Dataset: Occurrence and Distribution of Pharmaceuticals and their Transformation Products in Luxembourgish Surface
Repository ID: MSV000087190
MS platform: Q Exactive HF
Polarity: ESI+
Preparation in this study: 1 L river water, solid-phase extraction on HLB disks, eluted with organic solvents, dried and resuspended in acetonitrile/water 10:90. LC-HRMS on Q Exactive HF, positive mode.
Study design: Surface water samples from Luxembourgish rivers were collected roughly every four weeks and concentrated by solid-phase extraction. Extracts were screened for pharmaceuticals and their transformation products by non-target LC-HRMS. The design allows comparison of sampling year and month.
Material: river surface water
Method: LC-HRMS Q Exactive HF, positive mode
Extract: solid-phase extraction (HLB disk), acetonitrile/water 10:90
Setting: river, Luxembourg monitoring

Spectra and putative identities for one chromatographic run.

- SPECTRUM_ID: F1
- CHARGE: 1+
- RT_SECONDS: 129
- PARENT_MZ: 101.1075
55.055 <3> C4H7+
56.050 <1> C3H6N+
57.058 <3>
58.029 <1>
58.065 <1> C3H8N+
59.049 <2>
60.081 <1> C3H10N+
83.049 <1>
86.084 <2>
98.984 <1>
101.108 <100> precursor
END
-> Ion formula C5H13N2+; adduct and structure open. (p = 0.99)

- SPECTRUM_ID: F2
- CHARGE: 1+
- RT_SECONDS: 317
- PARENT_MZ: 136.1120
91.054 <100> C7H7+
136.112 <18> precursor
END
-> Ion formula C9H14N+; adduct and structure open. (p = 1.00)

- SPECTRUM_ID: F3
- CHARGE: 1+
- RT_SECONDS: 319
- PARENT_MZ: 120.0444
65.039 <11> C5H5+
92.050 <76> C6H6N+
120.045 <100> precursor
END
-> Ion C7H6NO+, likely [M+H]+ of C7H5NO; structure open. (p = 0.98).
Chance of each structure for C7H5NO [M+H]+: 2-Hydroxybenzonitrile, N#Cc1ccccc1O: 0.48; 4-Hydroxybenzonitrile, N#Cc1ccc(O)cc1: 0.16; Anthranil, c1ccc2nocc2c1: 0.04; none of these: 0.32

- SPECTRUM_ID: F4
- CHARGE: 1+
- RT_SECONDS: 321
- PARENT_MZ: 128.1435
55.055 <13> C4H7+
83.086 <40> C6H11+
128.144 <100> precursor
END
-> Ion formula C8H18N+; adduct and structure open. (p = 1.00)

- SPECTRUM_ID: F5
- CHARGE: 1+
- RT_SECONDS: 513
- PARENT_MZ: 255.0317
117.070 <1> C9H9+
128.062 <6> C10H8+•
129.070 <7> C10H9+
130.078 <6> C10H10+•
131.049 <1> C9H7O+
131.086 <1> C10H11+
133.076 <1>
145.065 <2> C10H9O+
146.073 <8> C10H10O+•
147.081 <2> C10H11O+
156.057 <13> C11H8O+•
157.065 <4> C11H9O+
173.060 <20> C11H9O2+
174.068 <7> C11H10O2+•
189.055 <2> C11H9O3+
194.961 <1>
195.138 <2>
199.043 <1> C9H11O3S+
201.066 <5>
208.883 <1>
209.027 <8> C10H9O3S+
213.069 <3>
225.087 <1>
226.894 <3>
227.037 <5> C10H11O4S+
237.022 <7> C11H9O4S+
240.909 <1>
241.074 <1>
255.032 <100> precursor
END
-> Ion formula C11H11O5S+; adduct and structure open. (p = 0.96)

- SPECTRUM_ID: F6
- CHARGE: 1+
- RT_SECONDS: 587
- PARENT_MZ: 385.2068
69.034 <13> C4H5O+
73.029 <83> C3H5O2+
81.034 <60> C5H5O+
81.070 <5> C6H9+
83.049 <18> C5H7O+
85.029 <6> C4H5O2+
87.044 <38> C4H7O2+
89.060 <38> C4H9O2+
95.049 <30> C6H7O+
99.044 <44> C5H7O2+
101.060 <6> C5H9O2+
107.070 <4> C4H11O3+
111.044 <69> C6H7O2+
113.060 <37> C6H9O2+
117.055 <5> C5H9O3+
127.076 <7> C7H11O2+
129.055 <20> C6H9O3+
131.070 <5> C6H11O3+
133.086 <5> C6H13O3+
137.060 <19> C8H9O2+
155.070 <100> C8H11O3+
169.072 <4>
173.081 <9> C8H13O4+
199.097 <17> C10H15O4+
209.045 <9> C10H9O5+
305.144 <4>
END
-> Ion C16H33O10+, likely [M+H]+ of C16H32O10; structure open. (p = 0.94)

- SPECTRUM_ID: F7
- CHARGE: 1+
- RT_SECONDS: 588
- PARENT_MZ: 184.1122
105.070 <100> C8H9+
184.112 <86> precursor
END
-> Ion C13H14N+, likely [M]+ of C13H14N; structure open. (p = 0.97).
Chance of each structure for C13H14N [M]+: 1-[(3-methylphenyl)methyl]pyridin-1-ium, Cc1cccc(C[n+]2ccccc2)c1: 0.18; 1-(2-phenylethyl)pyridin-1-ium, c1ccc(CC[n+]2ccccc2)cc1: 0.14; 1-[(2-methylphenyl)methyl]pyridin-1-ium, Cc1ccccc1C[n+]1ccccc1: 0.08; none of these: 0.60

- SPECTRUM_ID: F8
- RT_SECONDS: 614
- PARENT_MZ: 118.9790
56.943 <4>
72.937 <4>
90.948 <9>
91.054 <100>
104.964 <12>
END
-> No annotation.

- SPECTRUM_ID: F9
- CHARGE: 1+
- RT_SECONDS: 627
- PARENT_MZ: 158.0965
58.065 <12> C3H8N+
69.070 <2> C5H9+
72.044 <1>
102.091 <2>
129.986 <1>
130.065 <2> C9H8N+
140.107 <2>
144.002 <1>
158.097 <100> precursor
END
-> Ion formula C11H12N+; adduct and structure open. (p = 0.99)

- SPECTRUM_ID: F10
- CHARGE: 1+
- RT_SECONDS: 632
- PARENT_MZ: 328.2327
89.060 <100> C4H9O2+
90.063 <11>
107.070 <4> C4H11O3+
133.086 <68> C6H13O3+
134.089 <6>
177.112 <17> C8H17O4+
225.886 <4>
282.085 <15>
283.175 <13> C12H27O7+
END
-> Ion C14H34NO7+, likely [M+NH4]+ of C14H30O7; structure open. Class: Organooxygen compounds. (p = 0.93).
Chance of each structure for C14H30O7 [M+NH4]+: CCOCCOCCOCCOCCOCCOCCO: 0.43; CCC(O)COCCOCCOCCOCCOCCO: 0.03; none of these: 0.54

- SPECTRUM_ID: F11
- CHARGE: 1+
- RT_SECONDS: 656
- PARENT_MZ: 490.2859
69.034 <6> C4H5O+
73.029 <42> C3H5O2+
81.034 <19> C5H5O+
83.049 <11> C5H7O+
87.044 <30> C4H7O2+
89.060 <58> C4H9O2+
95.049 <32> C6H7O+
99.044 <24> C5H7O2+
107.071 <7> C4H11O3+
109.065 <6> C7H9O+
111.044 <66> C6H7O2+
113.060 <26> C6H9O2+
129.055 <11> C6H9O3+
131.071 <8> C6H11O3+
133.086 <28> C6H13O3+
137.060 <20> C8H9O2+
139.076 <4> C8H11O2+
151.097 <5> C6H15O4+
155.070 <100> C8H11O3+
157.086 <5> C8H13O3+
173.081 <9> C8H13O4+
199.097 <45> C10H15O4+
217.108 <7> C10H17O5+
243.123 <9> C12H19O5+
410.180 <5>
END
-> Ion C20H44NO12+, likely [M+NH4]+ of C20H40O12; structure open. (p = 0.94)

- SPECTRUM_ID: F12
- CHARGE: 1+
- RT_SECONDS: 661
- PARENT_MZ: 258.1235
70.065 <3> C4H8N+
72.081 <64> C4H10N+
199.051 <3> C11H7N2O2+
240.113 <56> C14H14N3O+
241.097 <5> C14H13N2O2+
258.124 <100> precursor
END
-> Ion C14H16N3O2+, likely [M+H]+ of C14H15N3O2; structure open. (p = 0.93)

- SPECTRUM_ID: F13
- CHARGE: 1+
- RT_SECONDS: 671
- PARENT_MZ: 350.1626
128.144 <17> C8H18N+
172.133 <24> C9H18NO2+
179.037 <7> C9H8ClN2+
247.100 <100> C14H16ClN2+
292.158 <11> C16H23ClN3+
350.164 <74> precursor
END
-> Ion C18H25ClN3O2+, likely [M+H]+ of C18H24ClN3O2; structure open. Class: Quinolines and derivatives. (p = 0.98).
Chance of each structure for C18H24ClN3O2 [M+H]+: CCN(CCCC(C)Nc1ccnc2cc(Cl)ccc12)CC(=O)O (in silico): 0.19; none of these: 0.81

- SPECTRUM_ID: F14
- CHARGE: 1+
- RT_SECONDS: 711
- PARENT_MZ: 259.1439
72.081 <13> C4H10N+
84.081 <63> C5H10N+
144.081 <4> C10H10N+
156.138 <32>
164.107 <3> C10H14NO+
188.071 <42> C11H10NO2+
259.144 <100> precursor
END
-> Ion C15H19N2O2+, likely [M+H]+ of C15H18N2O2; structure open. (p = 0.97).
Chance of each structure for C15H18N2O2 [M+H]+: O=C(O)c1[nH]c2ccccc2c1CCN1CCCC1 (in silico): 0.05; 3-(2-pyrrolidin-1-ylethyl)-1H-indole-5-carboxylic acid, O=C(O)c1ccc2[nH]cc(CCN3CCCC3)c2c1: 0.05; 3-(2-pyrrolidin-1-ylethyl)-1H-indole-4-carboxylic acid, O=C(O)c1cccc2[nH]cc(CCN3CCCC3)c12: 0.04; none of these: 0.86

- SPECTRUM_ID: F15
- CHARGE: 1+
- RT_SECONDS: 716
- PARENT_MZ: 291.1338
98.060 <7> C5H8NO+
104.071 <6> C4H10NO2+
116.071 <34> C5H10NO2+
144.081 <26> C10H10N+
188.071 <100> C11H10NO2+
291.134 <39> precursor
END
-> Ion C15H19N2O4+, likely [M+H]+ of C15H18N2O4; structure open. Class: Indoles and derivatives. (p = 0.99)

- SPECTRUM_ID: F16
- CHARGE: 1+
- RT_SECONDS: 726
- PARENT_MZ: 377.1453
57.034 <5> C3H5O+
69.034 <9> C4H5O+
99.044 <8> C5H7O2+
243.088 <100> C12H11N4O2+ from *n1c2nc(=O)[nH]c(=O)c-2nc2cc(C)c(C)cc21
359.135 <8> C17H19N4O5+
377.146 <65> precursor
END
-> [M+H]+, C17H20N4O6, Cc1cc2nc3c(=O)[nH]c(=O)nc-3n(CC(O)C(O)C(O)CO)c2cc1C, Riboflavin [level 2] Regioisomers cannot be ruled out by MS2.

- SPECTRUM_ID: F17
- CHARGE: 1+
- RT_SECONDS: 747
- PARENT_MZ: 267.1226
59.049 <88> C3H7O+
81.070 <9> C6H9+
89.060 <9> C4H9O2+
95.086 <9> C7H11+
103.075 <72> C5H11O2+
105.070 <10> C8H9+
109.065 <9> C7H9O+
131.086 <10> C10H11+
133.101 <12> C10H13+
137.096 <9> C9H13O+
145.101 <9> C11H13+
151.076 <9> C9H11O2+
159.081 <16> C11H11O+
161.096 <14> C11H13O+
163.112 <9> C11H15O+
175.075 <10> C11H11O2+
175.112 <11> C12H15O+
179.107 <11> C11H15O2+
185.133 <9>
187.076 <19> C12H11O2+
189.091 <22> C12H13O2+
189.128 <10> C13H17O+
203.107 <16> C13H15O2+
203.143 <10>
205.122 <16> C13H17O2+
206.961 <13>
207.101 <20> C12H15O3+
209.117 <9> C12H17O3+
221.117 <17> C13H17O3+
225.127 <10>
231.102 <18> C14H15O3+
231.138 <12>
249.075 <9>
249.112 <100> C14H17O4+
249.148 <14>
267.121 <29> precursor
END
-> Ion formula C14H19O5+; adduct and structure open. (p = 0.99)

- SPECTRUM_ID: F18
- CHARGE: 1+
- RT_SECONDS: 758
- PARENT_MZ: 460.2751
73.029 <96> C3H5O2+
87.044 <8> C4H7O2+
89.060 <100> C4H9O2+
99.044 <4> C5H7O2+
117.055 <5> C5H9O3+
133.086 <57> C6H13O3+
177.112 <12> C8H17O4+
299.103 <4>
317.113 <19>
END
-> Ion C19H42NO11+, likely [M+NH4]+ of C19H38O11; structure open. Class: Carboxylic acids and derivatives. (p = 0.95).
Chance of each structure for C19H38O11 [M+NH4]+: O=COCCOCCOCCOCCOCCOCCOCCOCCOCCO (in silico): 0.21; none of these: 0.79
